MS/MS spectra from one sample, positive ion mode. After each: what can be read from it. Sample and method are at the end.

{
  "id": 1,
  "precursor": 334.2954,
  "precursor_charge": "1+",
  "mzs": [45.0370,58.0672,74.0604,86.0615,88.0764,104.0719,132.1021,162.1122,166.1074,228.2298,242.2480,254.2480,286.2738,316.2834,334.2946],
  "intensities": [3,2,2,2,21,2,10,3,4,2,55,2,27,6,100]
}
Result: Likely formula C18H39NO4 ([M+H]+, ion C18H40NO4+). Class: Organonitrogen compounds. It comes off at 5.9 min.
Structure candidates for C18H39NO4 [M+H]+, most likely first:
  CCCCCCCCCCCC[N+]([O-])(CCO)CCOCCO (in silico) 0.12
  3-[2,3-dihydroxypropyl(dodecyl)amino]propane-1,2-diol, CCCCCCCCCCCCN(CC(O)CO)CC(O)CO 0.11
  not listed 0.77

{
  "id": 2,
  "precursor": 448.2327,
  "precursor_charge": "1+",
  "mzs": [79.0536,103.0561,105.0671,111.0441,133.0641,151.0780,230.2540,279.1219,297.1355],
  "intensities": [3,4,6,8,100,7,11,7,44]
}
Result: Ion formula C24H34NO7+; adduct and structure open. Class: Benzene and substituted derivatives. It comes off at 5.9 min.

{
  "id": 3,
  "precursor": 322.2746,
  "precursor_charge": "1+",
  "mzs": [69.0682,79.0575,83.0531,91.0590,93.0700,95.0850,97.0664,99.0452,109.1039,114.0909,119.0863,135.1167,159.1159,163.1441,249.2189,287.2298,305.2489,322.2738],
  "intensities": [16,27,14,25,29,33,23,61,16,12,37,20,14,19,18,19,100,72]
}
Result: Ion formula C20H36NO2+; adduct and structure open. It comes off at 6.0 min.
Structure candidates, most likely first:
  rosiptor, C=C1CCC2C(CN)C(C3(C)CCC(O)CC3CO)CCC12C as [M+H]+ 0.07
  mestanolone, CC12CCC(=O)CC1CCC1C2CCC2(C)C1CCC2(C)O as [M+NH4]+ 0.03
  not listed 0.90

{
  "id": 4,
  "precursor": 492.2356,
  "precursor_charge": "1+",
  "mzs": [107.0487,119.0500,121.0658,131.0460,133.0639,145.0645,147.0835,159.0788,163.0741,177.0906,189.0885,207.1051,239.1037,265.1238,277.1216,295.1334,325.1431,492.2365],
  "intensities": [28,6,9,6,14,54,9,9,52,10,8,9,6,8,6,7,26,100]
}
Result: Likely formula C29H30O6 ([M+NH4]+, ion C29H34NO6+). It comes off at 6.1 min.
Structure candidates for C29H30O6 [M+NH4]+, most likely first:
  CC(c1ccc(OCC2CO2)cc1)(c1ccc(OCC2CO2)cc1)c1ccc(OCC2CO2)cc1 0.12
  c1cc(OCC2CO2)ccc1Cc1ccc(OCC2CO2)c(Cc2ccc(OCC3CO3)cc2)c1 0.05
  not listed 0.83

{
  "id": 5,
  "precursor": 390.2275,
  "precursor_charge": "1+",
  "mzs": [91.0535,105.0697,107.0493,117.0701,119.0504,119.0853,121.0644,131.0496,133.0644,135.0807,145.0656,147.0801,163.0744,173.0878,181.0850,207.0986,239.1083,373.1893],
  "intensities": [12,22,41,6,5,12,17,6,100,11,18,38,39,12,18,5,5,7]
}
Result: Ion formula C22H32NO5+; adduct and structure open. It comes off at 6.1 min.

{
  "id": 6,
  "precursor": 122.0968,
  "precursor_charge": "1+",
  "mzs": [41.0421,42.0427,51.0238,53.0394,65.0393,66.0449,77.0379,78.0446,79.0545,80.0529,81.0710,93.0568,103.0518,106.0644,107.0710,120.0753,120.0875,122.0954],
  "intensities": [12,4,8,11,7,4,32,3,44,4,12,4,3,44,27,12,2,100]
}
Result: Likely formula C8H11N ([M+H]+, ion C8H12N+). Class: Pyridines and derivatives. It comes off at 6.1 min.
Structure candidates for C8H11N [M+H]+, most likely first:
  2,4,6-Trimethylpyridine, Cc1cc(C)nc(C)c1 0.28
  2,3,6-trimethylpyridine, Cc1ccc(C)c(C)n1 0.06
  2,3,5-Trimethylpyridine, Cc1cnc(C)c(C)c1 0.04
  not listed 0.62

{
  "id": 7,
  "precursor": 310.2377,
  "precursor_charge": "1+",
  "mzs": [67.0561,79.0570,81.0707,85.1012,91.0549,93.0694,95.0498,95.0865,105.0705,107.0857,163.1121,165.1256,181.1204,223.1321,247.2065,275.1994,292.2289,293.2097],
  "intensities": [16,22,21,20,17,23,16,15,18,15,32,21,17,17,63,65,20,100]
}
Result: Ion formula C18H32NO3+; adduct and structure open. It comes off at 6.1 min.

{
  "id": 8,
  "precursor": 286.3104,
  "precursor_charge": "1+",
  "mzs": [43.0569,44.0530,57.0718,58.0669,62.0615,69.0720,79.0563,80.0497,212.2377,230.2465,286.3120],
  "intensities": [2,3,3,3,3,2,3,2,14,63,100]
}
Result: Likely formula C18H39NO ([M+H]+, ion C18H40NO+). It comes off at 6.2 min.

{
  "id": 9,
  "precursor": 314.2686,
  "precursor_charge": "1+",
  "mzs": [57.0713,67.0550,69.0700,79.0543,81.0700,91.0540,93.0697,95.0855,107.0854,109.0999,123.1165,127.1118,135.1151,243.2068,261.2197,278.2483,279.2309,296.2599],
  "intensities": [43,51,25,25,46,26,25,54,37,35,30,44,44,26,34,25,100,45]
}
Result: Ion formula C18H36NO3+; adduct and structure open. It comes off at 6.2 min.

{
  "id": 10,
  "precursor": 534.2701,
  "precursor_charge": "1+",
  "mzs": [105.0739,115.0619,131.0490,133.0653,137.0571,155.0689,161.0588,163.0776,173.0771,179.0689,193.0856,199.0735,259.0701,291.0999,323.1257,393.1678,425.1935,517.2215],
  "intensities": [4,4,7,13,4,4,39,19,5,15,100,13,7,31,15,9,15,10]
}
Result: Likely formula C28H36O9 ([M+NH4]+, ion C28H40NO9+). Class: Phenols. It comes off at 6.2 min.

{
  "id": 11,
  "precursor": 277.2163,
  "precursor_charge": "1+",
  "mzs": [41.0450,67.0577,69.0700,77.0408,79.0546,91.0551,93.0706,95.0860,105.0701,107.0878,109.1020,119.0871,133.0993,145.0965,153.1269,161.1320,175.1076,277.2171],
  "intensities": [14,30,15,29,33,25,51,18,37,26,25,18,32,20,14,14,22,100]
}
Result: Ion formula C18H29O2+; adduct and structure open. It comes off at 6.2 min.

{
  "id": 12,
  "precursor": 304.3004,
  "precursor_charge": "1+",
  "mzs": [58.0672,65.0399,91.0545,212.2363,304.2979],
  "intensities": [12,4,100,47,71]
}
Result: [M]+ of C21H38N: Benzododecinium, CCCCCCCCCCCC[N+](C)(C)Cc1ccccc1, or an isomer much like it. Class: Benzene and substituted derivatives. It comes off at 6.3 min.
Structure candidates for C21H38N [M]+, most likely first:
  Benzododecinium, CCCCCCCCCCCC[N+](C)(C)Cc1ccccc1 0.48
  not listed 0.52

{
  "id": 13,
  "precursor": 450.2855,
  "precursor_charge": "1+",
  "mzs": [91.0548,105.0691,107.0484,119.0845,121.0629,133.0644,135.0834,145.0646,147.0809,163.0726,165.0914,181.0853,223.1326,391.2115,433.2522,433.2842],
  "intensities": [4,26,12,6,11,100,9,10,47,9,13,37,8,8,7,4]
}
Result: Likely formula C25H36O6 ([M+NH4]+, ion C25H40NO6+). Class: Benzene and substituted derivatives. It comes off at 6.3 min.

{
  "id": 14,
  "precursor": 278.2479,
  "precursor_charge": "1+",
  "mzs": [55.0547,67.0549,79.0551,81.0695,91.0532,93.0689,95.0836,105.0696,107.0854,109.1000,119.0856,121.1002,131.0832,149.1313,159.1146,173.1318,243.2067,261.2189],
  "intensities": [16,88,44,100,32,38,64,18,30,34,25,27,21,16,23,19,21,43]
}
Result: Ion formula C18H32NO+; adduct and structure open. It comes off at 6.3 min.

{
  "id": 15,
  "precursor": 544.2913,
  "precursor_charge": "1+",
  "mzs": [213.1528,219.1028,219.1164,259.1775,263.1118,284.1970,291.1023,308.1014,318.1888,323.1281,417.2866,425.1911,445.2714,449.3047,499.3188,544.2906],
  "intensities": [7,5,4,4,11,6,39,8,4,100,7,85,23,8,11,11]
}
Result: Likely formula C30H38O8 ([M+NH4]+, ion C30H42NO8+). It comes off at 6.4 min.
Structure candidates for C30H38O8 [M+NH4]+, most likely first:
  COc1cc(C2Oc3c(OC)cc(C=CCOC(=O)CC(C)C)cc3C2COC(=O)CC(C)C)ccc1O 0.44
  not listed 0.56

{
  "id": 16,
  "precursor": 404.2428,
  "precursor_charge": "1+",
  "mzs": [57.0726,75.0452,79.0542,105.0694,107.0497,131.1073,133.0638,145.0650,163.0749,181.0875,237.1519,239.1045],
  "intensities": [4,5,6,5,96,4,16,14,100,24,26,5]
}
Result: Ion formula C23H34NO5+; adduct and structure open. It comes off at 6.4 min.

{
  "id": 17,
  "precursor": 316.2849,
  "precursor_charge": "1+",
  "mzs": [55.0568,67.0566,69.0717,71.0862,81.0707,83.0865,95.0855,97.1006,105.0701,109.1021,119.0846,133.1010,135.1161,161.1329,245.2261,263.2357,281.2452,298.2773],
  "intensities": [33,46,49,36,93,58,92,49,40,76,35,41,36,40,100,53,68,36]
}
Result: Likely formula C18H34O3 ([M+NH4]+, ion C18H38NO3+). It comes off at 6.5 min.
Structure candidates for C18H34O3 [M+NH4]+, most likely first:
  FA 18:1+1O, CCCCCCCCC1OC1CCCCCCCC(=O)O 0.30
  10-Oxooctadecanoic acid, CCCCCCCCC(=O)CCCCCCCCC(=O)O 0.09
  not listed 0.61

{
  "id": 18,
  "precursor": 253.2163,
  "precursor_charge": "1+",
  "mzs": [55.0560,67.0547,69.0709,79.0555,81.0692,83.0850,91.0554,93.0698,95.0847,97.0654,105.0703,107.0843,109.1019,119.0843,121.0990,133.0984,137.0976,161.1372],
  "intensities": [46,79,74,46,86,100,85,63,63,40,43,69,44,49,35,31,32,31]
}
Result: Ion formula C16H29O2+; adduct and structure open. Class: Fatty Acyls. It comes off at 6.7 min.

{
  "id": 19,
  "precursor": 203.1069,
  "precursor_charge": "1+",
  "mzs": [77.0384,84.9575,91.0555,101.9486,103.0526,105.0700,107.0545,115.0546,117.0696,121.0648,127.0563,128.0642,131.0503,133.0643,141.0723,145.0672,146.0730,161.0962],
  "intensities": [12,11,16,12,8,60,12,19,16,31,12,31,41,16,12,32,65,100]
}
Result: Ion formula C13H15O2+; adduct and structure open. It comes off at 6.8 min.

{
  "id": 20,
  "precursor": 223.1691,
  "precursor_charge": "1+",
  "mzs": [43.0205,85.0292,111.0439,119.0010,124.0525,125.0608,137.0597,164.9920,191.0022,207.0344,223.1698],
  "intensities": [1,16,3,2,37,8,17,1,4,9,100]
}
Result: Likely formula C14H22O2 ([M+H]+, ion C14H23O2+). It comes off at 6.8 min.

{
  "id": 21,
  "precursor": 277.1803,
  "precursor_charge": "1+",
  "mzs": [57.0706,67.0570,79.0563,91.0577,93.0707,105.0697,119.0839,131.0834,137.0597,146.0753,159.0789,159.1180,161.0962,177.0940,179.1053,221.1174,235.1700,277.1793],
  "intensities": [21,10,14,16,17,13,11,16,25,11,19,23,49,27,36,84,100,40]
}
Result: Likely formula C17H24O3 ([M+H]+, ion C17H25O3+). It comes off at 6.8 min.

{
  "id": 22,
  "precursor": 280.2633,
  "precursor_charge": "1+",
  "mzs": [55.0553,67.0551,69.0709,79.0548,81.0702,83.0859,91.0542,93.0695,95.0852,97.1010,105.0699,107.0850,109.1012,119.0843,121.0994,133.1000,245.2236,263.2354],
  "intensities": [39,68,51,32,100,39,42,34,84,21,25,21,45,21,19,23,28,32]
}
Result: Ion formula C18H34NO+; adduct and structure open. Class: Fatty Acyls. It comes off at 6.8 min.

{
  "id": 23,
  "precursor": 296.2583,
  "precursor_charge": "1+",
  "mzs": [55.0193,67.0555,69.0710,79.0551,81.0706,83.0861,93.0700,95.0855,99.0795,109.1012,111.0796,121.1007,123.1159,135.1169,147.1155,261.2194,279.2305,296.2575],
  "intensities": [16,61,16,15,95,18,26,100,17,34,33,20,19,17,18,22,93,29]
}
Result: Ion formula C18H34NO2+; adduct and structure open. It comes off at 6.8 min.

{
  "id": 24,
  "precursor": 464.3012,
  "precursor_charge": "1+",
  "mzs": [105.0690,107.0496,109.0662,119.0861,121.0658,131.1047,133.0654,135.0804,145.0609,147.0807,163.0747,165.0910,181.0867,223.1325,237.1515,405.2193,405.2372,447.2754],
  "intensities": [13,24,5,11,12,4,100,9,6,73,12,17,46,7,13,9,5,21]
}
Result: Ion formula C26H42NO6+; adduct and structure open. It comes off at 6.9 min.

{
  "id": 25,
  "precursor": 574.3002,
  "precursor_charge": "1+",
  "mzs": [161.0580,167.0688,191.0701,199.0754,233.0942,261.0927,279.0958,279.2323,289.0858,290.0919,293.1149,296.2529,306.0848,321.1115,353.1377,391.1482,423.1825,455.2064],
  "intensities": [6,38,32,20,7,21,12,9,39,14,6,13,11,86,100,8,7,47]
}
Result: Likely formula C31H40O9 ([M+NH4]+, ion C31H44NO9+). Class: 2-arylbenzofuran flavonoids. It comes off at 6.9 min.
Structure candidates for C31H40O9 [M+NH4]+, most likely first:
  COc1cc(C2Oc3c(OC)cc(C=CCOC(=O)CC(C)C)cc3C2COC(=O)CC(C)C)cc(OC)c1O (in silico) 0.16
  COc1cc(C2Oc3cc(C=CCOC(=O)CC(C)C)cc(C)c3OC2COC(=O)CC(C)C)cc(OC)c1O 0.03
  not listed 0.81

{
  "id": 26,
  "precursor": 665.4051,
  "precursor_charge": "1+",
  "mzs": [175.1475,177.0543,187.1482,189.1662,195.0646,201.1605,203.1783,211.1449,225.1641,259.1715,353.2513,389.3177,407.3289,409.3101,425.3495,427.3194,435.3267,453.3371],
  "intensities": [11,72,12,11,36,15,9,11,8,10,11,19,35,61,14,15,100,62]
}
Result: Likely formula C40H56O8 ([M+H]+, ion C40H57O8+). Class: Prenol lipids. It comes off at 7.0 min.
Structure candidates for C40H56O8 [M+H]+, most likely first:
  3-O-trans-Feruloyleuscaphic acid, COc1cc(C=CC(=O)OC2C(O)CC3(C)C(CCC4(C)C3CC=C3C5C(C(=O)O)(CCC(C)C5(C)O)CCC34C)C2(C)C)ccc1O 0.08
  COc1cc(C=CC(=O)OCC2(C)C(O)CCC3(C)C2CCC2(C)C3CC=C3C4C(C(=O)O)(CCC(C)C4(C)O)CCC32C)ccc1O 0.04
  not listed 0.88

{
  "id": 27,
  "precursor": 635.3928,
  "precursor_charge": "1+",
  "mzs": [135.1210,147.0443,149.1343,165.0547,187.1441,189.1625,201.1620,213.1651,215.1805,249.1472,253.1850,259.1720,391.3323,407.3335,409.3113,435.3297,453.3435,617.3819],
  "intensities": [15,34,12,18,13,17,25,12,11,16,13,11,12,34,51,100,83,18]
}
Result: Likely formula C39H54O7 ([M+H]+, ion C39H55O7+). Class: Prenol lipids. It comes off at 7.0 min.

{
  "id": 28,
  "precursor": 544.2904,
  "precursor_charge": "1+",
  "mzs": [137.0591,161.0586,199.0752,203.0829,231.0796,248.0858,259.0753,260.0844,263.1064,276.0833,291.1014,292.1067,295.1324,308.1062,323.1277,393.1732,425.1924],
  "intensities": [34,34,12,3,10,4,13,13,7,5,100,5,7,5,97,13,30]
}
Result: Likely formula C30H38O8 ([M+NH4]+, ion C30H42NO8+). Class: 2-arylbenzofuran flavonoids. It comes off at 7.0 min.
Structure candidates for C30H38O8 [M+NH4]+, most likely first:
  COc1cc(C2Oc3c(OC)cc(C=CCOC(=O)CC(C)C)cc3C2COC(=O)CC(C)C)ccc1O 0.49
  not listed 0.51

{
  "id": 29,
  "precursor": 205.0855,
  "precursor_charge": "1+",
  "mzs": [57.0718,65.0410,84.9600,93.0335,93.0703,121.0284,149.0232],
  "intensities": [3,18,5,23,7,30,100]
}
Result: Ion formula C12H13O3+; adduct and structure open. Class: Benzene and substituted derivatives. It comes off at 7.1 min.

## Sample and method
Mass spectrometer: TripleTOF 5600
Method: positive mode, TripleTOF 5600
Run type: pooled QC
Title: Nitrogen deposition soil samples
MassIVE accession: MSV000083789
